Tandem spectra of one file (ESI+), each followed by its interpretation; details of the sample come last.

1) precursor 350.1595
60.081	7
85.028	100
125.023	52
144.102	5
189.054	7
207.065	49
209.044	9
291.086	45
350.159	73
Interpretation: The ion is C18H24NO6+. Eluted at 672 s.
Peak assignments: m/z 60.081 C3H10N+; m/z 85.028 C4H5O2+; m/z 125.023 C6H5O3+; m/z 144.102 C7H14NO2+; m/z 189.054 C11H9O3+; m/z 207.065 C11H11O4+; m/z 209.044 C10H9O5+; m/z 291.086 C15H15O6+ (loss of C3H9N); m/z 350.159 C18H24NO6+ precursor

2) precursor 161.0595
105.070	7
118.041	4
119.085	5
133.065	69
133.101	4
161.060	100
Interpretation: 4-Methoxycinnamic acid, C10H10O3, [M+H-H2O]+, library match (level 2). SMILES C(=O)(O)C=Cc1ccc(OC)cc1. (Cinnamic acids and derivatives). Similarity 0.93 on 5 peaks. Eluted at 674 s.
Peak assignments: m/z 105.070 C8H9+ (loss of C2O2); m/z 133.065 C9H9O+ (loss of CO); m/z 161.060 C10H9O2+ precursor

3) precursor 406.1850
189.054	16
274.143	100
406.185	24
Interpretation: Ion C21H28NO7+, likely [M+H]+ of C21H27NO7; structure open. Eluted at 671 s.
Peak assignments: m/z 189.054 C11H9O3+; m/z 274.143 C16H20NO3+; m/z 406.185 C21H28NO7+ precursor
Candidates for C21H27NO7 [M+H]+, with the chance of each: O=C(C=CC=Cc1ccc(OC2OCC(O)C(O)C2O)c(O)c1)N1CCCCC1 (in silico) (0.09); O=C(C=CC=Cc1ccc(O)c(OC2OCC(O)C(O)C2O)c1)N1CCCCC1 (in silico) (0.08); other (0.83)

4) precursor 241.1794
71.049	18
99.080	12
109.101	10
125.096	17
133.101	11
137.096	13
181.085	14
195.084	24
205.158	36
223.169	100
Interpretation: The ion is C14H25O3+. Eluted at 658 s.
Peak assignments: m/z 71.049 C4H7O+; m/z 99.080 C6H11O+; m/z 109.101 C8H13+; m/z 125.096 C8H13O+; m/z 137.096 C9H13O+; m/z 205.158 C14H21O+ (loss of 2 H2O); m/z 223.169 C14H23O2+ (loss of H2O)

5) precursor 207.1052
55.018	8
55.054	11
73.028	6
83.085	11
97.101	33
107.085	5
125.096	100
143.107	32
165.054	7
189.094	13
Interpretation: Ion C9H19O3S+, likely [M+H]+ of C9H18O3S; structure open. Eluted at 674 s.
Peak assignments: m/z 55.018 C3H3O+; m/z 55.054 C4H7+; m/z 73.028 C3H5O2+; m/z 83.085 C6H11+; m/z 97.101 C7H13+; m/z 107.085 C8H11+; m/z 125.096 C8H13O+ (loss of CH6O2S); m/z 143.107 C8H15O2+ (loss of CH4OS); m/z 189.094 C9H17O2S+ (loss of H2O)
Candidates for C9H18O3S [M+H]+, with the chance of each: C[S+]([O-])CCCCCCCC(=O)O (in silico) (0.12); other (0.88)

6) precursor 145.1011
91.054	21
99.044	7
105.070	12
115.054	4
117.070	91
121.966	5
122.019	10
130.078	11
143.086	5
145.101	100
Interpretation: The ion is C11H13+. Eluted at 654 s.
Peak assignments: m/z 91.054 C7H7+ (loss of C4H6); m/z 105.070 C8H9+ (loss of C3H4); m/z 115.054 C9H7+ (loss of C2H6); m/z 117.070 C9H9+ (loss of C2H4); m/z 130.078 C10H10+•; m/z 145.101 C11H13+ precursor

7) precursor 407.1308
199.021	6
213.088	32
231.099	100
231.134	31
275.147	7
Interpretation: Ion C18H24NaO9+, likely [M+Na]+ of C18H24O9; structure open. Eluted at 673 s.
Peak assignments: m/z 199.021 C6H8NaO6+; m/z 213.088 C12H14NaO2+; m/z 231.099 C12H16NaO3+
Candidates for C18H24O9 [M+Na]+, with the chance of each: CCC(=O)CC(OC1OC(C(=O)O)C(O)C(O)C1O)c1ccc(OC)cc1 (0.06); CCC(=O)C(Cc1ccc(OC)cc1)OC1OC(C(=O)O)C(O)C(O)C1O (0.06); other (0.88)

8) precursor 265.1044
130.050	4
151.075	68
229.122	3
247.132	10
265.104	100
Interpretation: The ion is C12H18NaO5+. Another ion of the same compound would help confirm this. Eluted at 665 s.
Peak assignments: m/z 151.075 C9H11O2+; m/z 265.104 C12H18NaO5+ precursor

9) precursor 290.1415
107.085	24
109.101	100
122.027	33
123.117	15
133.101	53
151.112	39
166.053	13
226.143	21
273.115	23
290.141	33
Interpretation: Ion C13H24NO4S+, likely [M+H]+ of C13H23NO4S; structure open. Likely class: Carboxylic acids and derivatives. Eluted at 674 s.
Peak assignments: m/z 107.085 C8H11+; m/z 109.101 C8H13+; m/z 122.027 C3H8NO2S+; m/z 123.117 C9H15+; m/z 133.101 C10H13+; m/z 151.112 C10H15O+; m/z 166.053 C5H12NO3S+; m/z 226.143 C12H20NO3+ (loss of CH4OS); m/z 273.115 C13H21O4S+ (loss of NH3); m/z 290.141 C13H24NO4S+ precursor

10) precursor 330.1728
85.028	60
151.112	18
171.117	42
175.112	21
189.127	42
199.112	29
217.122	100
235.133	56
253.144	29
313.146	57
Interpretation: Ion formula probably C16H28NO4S+. Eluted at 666 s.
Peak assignments: m/z 85.028 C4H5O2+; m/z 151.112 C10H15O+; m/z 171.117 C13H15+; m/z 175.112 C12H15O+; m/z 189.127 C13H17O+; m/z 199.112 C14H15O+; m/z 217.122 C14H17O2+; m/z 235.133 C14H19O3+ (loss of C2H9NOS); m/z 253.144 C14H21O4+ (loss of C2H7NS); m/z 313.146 C16H25O4S+ (loss of NH3)

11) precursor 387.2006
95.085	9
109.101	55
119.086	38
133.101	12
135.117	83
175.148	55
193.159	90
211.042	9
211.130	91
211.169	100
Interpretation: Ion C19H31O8+, likely [M+H]+ of C19H30O8; structure open. Eluted at 654 s.
Peak assignments: m/z 95.085 C7H11+; m/z 109.101 C8H13+; m/z 119.086 C9H11+; m/z 133.101 C10H13+; m/z 135.117 C10H15+; m/z 175.148 C13H19+; m/z 193.159 C13H21O+; m/z 211.169 C13H23O2+

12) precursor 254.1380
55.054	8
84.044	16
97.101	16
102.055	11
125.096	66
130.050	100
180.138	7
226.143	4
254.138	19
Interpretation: The ion is C13H20NO4+. Likely class: Carboxylic acids and derivatives. Eluted at 666 s.
Peak assignments: m/z 55.054 C4H7+; m/z 84.044 C4H6NO+; m/z 97.101 C7H13+; m/z 102.055 C4H8NO2+; m/z 125.096 C8H13O+; m/z 130.050 C5H8NO3+; m/z 180.138 C11H18NO+ (loss of C2H2O3); m/z 226.143 C12H20NO3+ (loss of CO); m/z 254.138 C13H20NO4+ precursor

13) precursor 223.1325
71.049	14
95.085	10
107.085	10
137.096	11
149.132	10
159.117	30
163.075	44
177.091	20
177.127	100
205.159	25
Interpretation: The ion is C13H19O3+. Eluted at 654 s.
Peak assignments: m/z 71.049 C4H7O+; m/z 95.085 C7H11+; m/z 107.085 C8H11+; m/z 137.096 C9H13O+ (loss of C4H6O2); m/z 149.132 C11H17+ (loss of C2H2O3); m/z 159.117 C12H15+ (loss of CH2O2 + H2O); m/z 163.075 C10H11O2+ (loss of C3H8O); m/z 177.091 C11H13O2+ (loss of C2H6O); m/z 177.127 C12H17O+ (loss of CH2O2)

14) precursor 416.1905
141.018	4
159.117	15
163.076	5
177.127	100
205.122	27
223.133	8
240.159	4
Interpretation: Ion C19H30NO9+, likely [M+NH4]+ of C19H26O9; structure open. Eluted at 653 s.
Peak assignments: m/z 141.018 C6H5O4+; m/z 159.117 C12H15+; m/z 163.076 C10H11O2+; m/z 177.127 C12H17O+; m/z 205.122 C13H17O2+; m/z 223.133 C13H19O3+; m/z 240.159 C13H22NO3+

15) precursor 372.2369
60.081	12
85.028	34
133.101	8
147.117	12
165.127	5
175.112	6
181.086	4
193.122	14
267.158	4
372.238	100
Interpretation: Level 3: CAR 12:2;O2 | C19H33NO6 | [M+H]+. Eluted at 673 s.
Peak assignments: m/z 60.081 C3H10N+; m/z 85.028 C4H5O2+; m/z 133.101 C10H13+; m/z 147.117 C11H15+; m/z 165.127 C11H17O+; m/z 175.112 C12H15O+; m/z 181.086 C10H13O3+; m/z 193.122 C12H17O2+; m/z 267.158 C15H23O4+; m/z 372.238 C19H34NO6+ precursor

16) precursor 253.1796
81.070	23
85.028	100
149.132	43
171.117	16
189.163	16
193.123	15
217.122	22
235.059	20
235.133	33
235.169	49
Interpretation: The ion is C15H25O3+. Eluted at 655 s.
Peak assignments: m/z 81.070 C6H9+; m/z 85.028 C4H5O2+; m/z 149.132 C11H17+; m/z 171.117 C13H15+ (loss of C2H10O3); m/z 189.163 C14H21+ (loss of CH2O2 + H2O); m/z 193.123 C12H17O2+ (loss of C3H8O); m/z 235.169 C15H23O2+ (loss of H2O)

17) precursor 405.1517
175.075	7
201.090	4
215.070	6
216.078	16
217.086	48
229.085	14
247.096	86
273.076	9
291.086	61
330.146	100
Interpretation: The ion is C21H25O8+. Eluted at 666 s.
Peak assignments: m/z 175.075 C11H11O2+; m/z 201.090 C13H13O2+; m/z 215.070 C13H11O3+; m/z 216.078 C13H12O3+•; m/z 217.086 C13H13O3+; m/z 229.085 C14H13O3+; m/z 247.096 C14H15O4+; m/z 273.076 C15H13O5+; m/z 291.086 C15H15O6+; m/z 330.146 C19H22O5+•

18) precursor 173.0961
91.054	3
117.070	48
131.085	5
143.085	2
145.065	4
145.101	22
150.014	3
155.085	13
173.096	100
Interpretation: The ion is C12H13O+. Eluted at 652 s.
Peak assignments: m/z 91.054 C7H7+ (loss of C5H6O); m/z 117.070 C9H9+ (loss of C3H4O); m/z 131.085 C10H11+ (loss of C2H2O); m/z 143.085 C11H11+ (loss of CH2O); m/z 145.065 C10H9O+ (loss of C2H4); m/z 145.101 C11H13+ (loss of CO); m/z 155.085 C12H11+ (loss of H2O); m/z 173.096 C12H13O+ precursor

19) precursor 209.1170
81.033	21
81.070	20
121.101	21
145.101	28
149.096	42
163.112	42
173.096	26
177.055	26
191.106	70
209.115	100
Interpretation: Unknown. Eluted at 661 s.

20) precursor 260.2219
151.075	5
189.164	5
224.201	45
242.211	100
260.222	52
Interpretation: Ion C14H30NO3+, likely [M+H]+ of C14H29NO3; structure open. Likely class: Fatty Acyls. Eluted at 663 s.
Peak assignments: m/z 189.164 C14H21+ (loss of H9NO3); m/z 224.201 C14H26NO+ (loss of 2 H2O); m/z 242.211 C14H28NO2+ (loss of H2O); m/z 260.222 C14H30NO3+ precursor

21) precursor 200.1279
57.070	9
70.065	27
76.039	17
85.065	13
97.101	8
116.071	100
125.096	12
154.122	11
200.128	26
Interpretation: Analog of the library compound (CCCCCCCC(=O)N1CCCC1C(=O)O); mass difference -42.0470, -C3H6. Likely C10H17NO3, observed as [M+H]+. Treat the relationship as a lead only. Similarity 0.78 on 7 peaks. Eluted at 656 s.
Peak assignments: m/z 57.070 C4H9+; m/z 70.065 C4H8N+; m/z 85.065 C5H9O+; m/z 116.071 C5H10NO2+ (loss of C5H8O); m/z 154.122 C9H16NO+ (loss of CH2O2); m/z 200.128 C10H18NO3+ precursor

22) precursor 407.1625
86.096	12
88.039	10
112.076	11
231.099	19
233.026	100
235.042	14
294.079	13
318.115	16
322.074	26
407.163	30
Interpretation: Ion C20H27N2O5S+, likely [M+H]+ of C20H26N2O5S; structure open. Likely class: Carboxylic acids and derivatives. Eluted at 655 s.
Peak assignments: m/z 86.096 C5H12N+; m/z 88.039 C3H6NO2+; m/z 112.076 C6H10NO+; m/z 233.026 C12H9O3S+; m/z 235.042 C12H11O3S+; m/z 294.079 C14H16NO4S+; m/z 318.115 C17H20NO3S+ (loss of C3H7NO2); m/z 322.074 C15H16NO5S+ (loss of C5H11N); m/z 407.163 C20H27N2O5S+ precursor

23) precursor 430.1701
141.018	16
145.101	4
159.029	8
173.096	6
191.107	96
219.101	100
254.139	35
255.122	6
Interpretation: The ion is C19H28NO10+. Eluted at 655 s.
Peak assignments: m/z 141.018 C6H5O4+; m/z 145.101 C11H13+; m/z 159.029 C6H7O5+; m/z 173.096 C12H13O+; m/z 191.107 C12H15O2+; m/z 219.101 C13H15O3+; m/z 254.139 C13H20NO4+; m/z 255.122 C13H19O5+

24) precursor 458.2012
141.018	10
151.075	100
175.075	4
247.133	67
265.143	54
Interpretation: Ion C21H32NO10+, likely [M+NH4]+ of C21H28O10; structure open. Likely class: Organooxygen compounds. Eluted at 667 s.
Peak assignments: m/z 141.018 C6H5O4+; m/z 151.075 C9H11O2+; m/z 175.075 C11H11O2+; m/z 247.133 C15H19O3+; m/z 265.143 C15H21O4+
Candidates for C21H28O10 [M+NH4]+, with the chance of each: gamma-CEHC glucuronide, Cc1c(OC2OC(C(=O)O)C(O)C(O)C2O)cc2c(c1C)OC(C)(CCC(=O)O)CC2 (0.45); other (0.55)

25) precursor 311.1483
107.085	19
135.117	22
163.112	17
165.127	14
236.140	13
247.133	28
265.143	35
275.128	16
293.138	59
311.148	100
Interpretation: The ion is C16H23O6+. Eluted at 656 s.
Peak assignments: m/z 107.085 C8H11+; m/z 135.117 C10H15+; m/z 163.112 C11H15O+; m/z 165.127 C11H17O+; m/z 236.140 C14H20O3+•; m/z 247.133 C15H19O3+ (loss of CH2O2 + H2O); m/z 265.143 C15H21O4+ (loss of CH2O2); m/z 275.128 C16H19O4+ (loss of 2 H2O); m/z 293.138 C16H21O5+ (loss of H2O); m/z 311.148 C16H23O6+ precursor
Candidates for C16H22O6 [M+H]+, with the chance of each: CC1=C(C(=O)O)OC2OC3(C)CCC4C(C)CCC1C24OO3 (0.18); CC1CCC2C(C3CO3)C(=O)OC3OC4(C)CCC1C32OO4 (0.09); other (0.73)

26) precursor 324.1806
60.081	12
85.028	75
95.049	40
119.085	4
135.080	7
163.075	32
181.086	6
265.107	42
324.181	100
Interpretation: The ion is C17H26NO5+. Likely class: Fatty Acyls. Eluted at 656 s.
Peak assignments: m/z 60.081 C3H10N+; m/z 85.028 C4H5O2+; m/z 95.049 C6H7O+; m/z 119.085 C9H11+; m/z 135.080 C9H11O+; m/z 163.075 C10H11O2+; m/z 181.086 C10H13O3+; m/z 265.107 C14H17O5+ (loss of C3H9N); m/z 324.181 C17H26NO5+ precursor

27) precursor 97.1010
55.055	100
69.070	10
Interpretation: The ion is C7H13+. Eluted at 669 s.
Peak assignments: m/z 55.055 C4H7+ (loss of C3H6); m/z 69.070 C5H9+ (loss of C2H4)

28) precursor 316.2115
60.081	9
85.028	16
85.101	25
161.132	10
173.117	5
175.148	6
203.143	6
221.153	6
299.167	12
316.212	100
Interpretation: Fragments are those of a acylcarnitine. Mass fits CAR 9:1;O, C16H29NO5, as [M+H]+. Only the carbons, unsaturation and extra oxygens of the chain are known. Eluted at 670 s.
Peak assignments: m/z 60.081 C3H10N+; m/z 85.028 C4H5O2+; m/z 85.101 C6H13+; m/z 161.132 C12H17+; m/z 173.117 C9H17O3+; m/z 175.148 C13H19+; m/z 203.143 C14H19O+; m/z 221.153 C14H21O2+ (loss of C2H9NO3); m/z 316.212 C16H30NO5+ precursor

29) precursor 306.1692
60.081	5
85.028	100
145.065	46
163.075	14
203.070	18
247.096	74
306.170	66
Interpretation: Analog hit: Phenylpropionyl-carnitine | C[N+](C)(C)CC(CC(=O)O)OC(=O)CCc1ccccc1 | [M]+ | delta +12.0000 | +C. That gives C17H24NO4+. The scaffold is a hypothesis. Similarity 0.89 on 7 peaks. Eluted at 658 s.
Peak assignments: m/z 60.081 C3H10N+; m/z 85.028 C4H5O2+; m/z 145.065 C10H9O+; m/z 247.096 C14H15O4+ (loss of C3H9N); m/z 306.170 C17H24NO4+ precursor

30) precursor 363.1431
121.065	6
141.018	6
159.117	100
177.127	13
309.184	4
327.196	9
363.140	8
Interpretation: The ion is C19H23O7+. Eluted at 660 s.
Peak assignments: m/z 121.065 C8H9O+; m/z 141.018 C6H5O4+; m/z 159.117 C12H15+; m/z 177.127 C12H17O+; m/z 363.140 C19H23O7+ precursor

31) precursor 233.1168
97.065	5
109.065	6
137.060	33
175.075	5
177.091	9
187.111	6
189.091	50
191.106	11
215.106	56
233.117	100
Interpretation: The ion is C14H17O3+. Eluted at 659 s.
Peak assignments: m/z 97.065 C6H9O+; m/z 109.065 C7H9O+; m/z 137.060 C8H9O2+ (loss of C6H8O); m/z 175.075 C11H11O2+ (loss of C3H6O); m/z 177.091 C11H13O2+ (loss of C3H4O); m/z 187.111 C13H15O+ (loss of CH2O2); m/z 189.091 C12H13O2+ (loss of C2H4O); m/z 191.106 C12H15O2+ (loss of C2H2O); m/z 215.106 C14H15O2+ (loss of H2O); m/z 233.117 C14H17O3+ precursor

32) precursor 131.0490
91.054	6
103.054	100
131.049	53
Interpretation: The ion is C9H7O+. Eluted at 670 s.
Peak assignments: m/z 103.054 C8H7+ (loss of CO); m/z 131.049 C9H7O+ precursor
Candidates for C9H8O2 [M+H-H2O]+, with the chance of each: Cinnamic acid, O=C(O)C=Cc1ccccc1 (0.30); other (0.70)

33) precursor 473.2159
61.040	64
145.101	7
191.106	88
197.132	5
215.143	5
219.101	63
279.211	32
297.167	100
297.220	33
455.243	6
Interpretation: Not annotated. Eluted at 652 s.

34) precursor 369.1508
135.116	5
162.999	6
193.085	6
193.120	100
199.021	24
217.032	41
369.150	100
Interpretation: Ion C16H26NaO8+, likely [M+Na]+ of C16H26O8; structure open. Eluted at 670 s.
Peak assignments: m/z 135.116 C10H15+; m/z 162.999 C6H4NaO4+; m/z 193.085 C11H13O3+; m/z 193.120 C10H18NaO2+; m/z 199.021 C6H8NaO6+; m/z 217.032 C6H10NaO7+; m/z 369.150 C16H26NaO8+ precursor

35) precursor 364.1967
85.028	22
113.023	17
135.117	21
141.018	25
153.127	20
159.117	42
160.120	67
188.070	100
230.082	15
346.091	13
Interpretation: The ion is C16H30NO8+. Another ion of the same compound would help confirm this. Eluted at 663 s.
Peak assignments: m/z 85.028 C4H5O2+; m/z 113.023 C5H5O3+; m/z 135.117 C10H15+; m/z 141.018 C6H5O4+; m/z 153.127 C10H17O+; m/z 159.117 C12H15+; m/z 188.070 C11H10NO2+

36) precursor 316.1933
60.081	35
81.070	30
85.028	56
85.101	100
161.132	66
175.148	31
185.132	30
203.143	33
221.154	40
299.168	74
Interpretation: Ion formula probably C16H30NO3S+. Eluted at 671 s.
Peak assignments: m/z 81.070 C6H9+; m/z 85.028 C4H5O2+; m/z 85.101 C6H13+; m/z 161.132 C12H17+; m/z 175.148 C13H19+; m/z 185.132 C14H17+; m/z 203.143 C14H19O+; m/z 221.154 C14H21O2+ (loss of C2H9NOS); m/z 299.168 C16H27O3S+ (loss of NH3)

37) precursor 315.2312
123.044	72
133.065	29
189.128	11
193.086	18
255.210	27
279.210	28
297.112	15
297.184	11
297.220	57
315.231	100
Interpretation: The ion is C21H31O2+. Likely class: Steroids and steroid derivatives. Eluted at 653 s.
Peak assignments: m/z 123.044 C7H7O2+; m/z 133.065 C9H9O+; m/z 189.128 C13H17O+; m/z 255.210 C19H27+ (loss of C2H4O2); m/z 279.210 C21H27+ (loss of 2 H2O); m/z 297.220 C21H29O+ (loss of H2O); m/z 315.231 C21H31O2+ precursor

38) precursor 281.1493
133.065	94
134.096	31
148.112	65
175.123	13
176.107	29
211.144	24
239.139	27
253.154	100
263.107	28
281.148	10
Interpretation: Ion formula probably C14H21N2O4+. Eluted at 673 s.
Peak assignments: m/z 133.065 C9H9O+; m/z 134.096 C9H12N+; m/z 148.112 C10H14N+; m/z 175.123 C11H15N2+; m/z 176.107 C11H14NO+; m/z 211.144 C11H19N2O2+ (loss of C3H2O2); m/z 239.139 C12H19N2O3+ (loss of C2H2O); m/z 253.154 C13H21N2O3+ (loss of CO); m/z 281.148 C14H21N2O4+ precursor

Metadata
Organism or sample type: Homo sapiens
Treatment: smokers
Method: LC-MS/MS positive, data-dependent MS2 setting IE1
Material: urine
Project: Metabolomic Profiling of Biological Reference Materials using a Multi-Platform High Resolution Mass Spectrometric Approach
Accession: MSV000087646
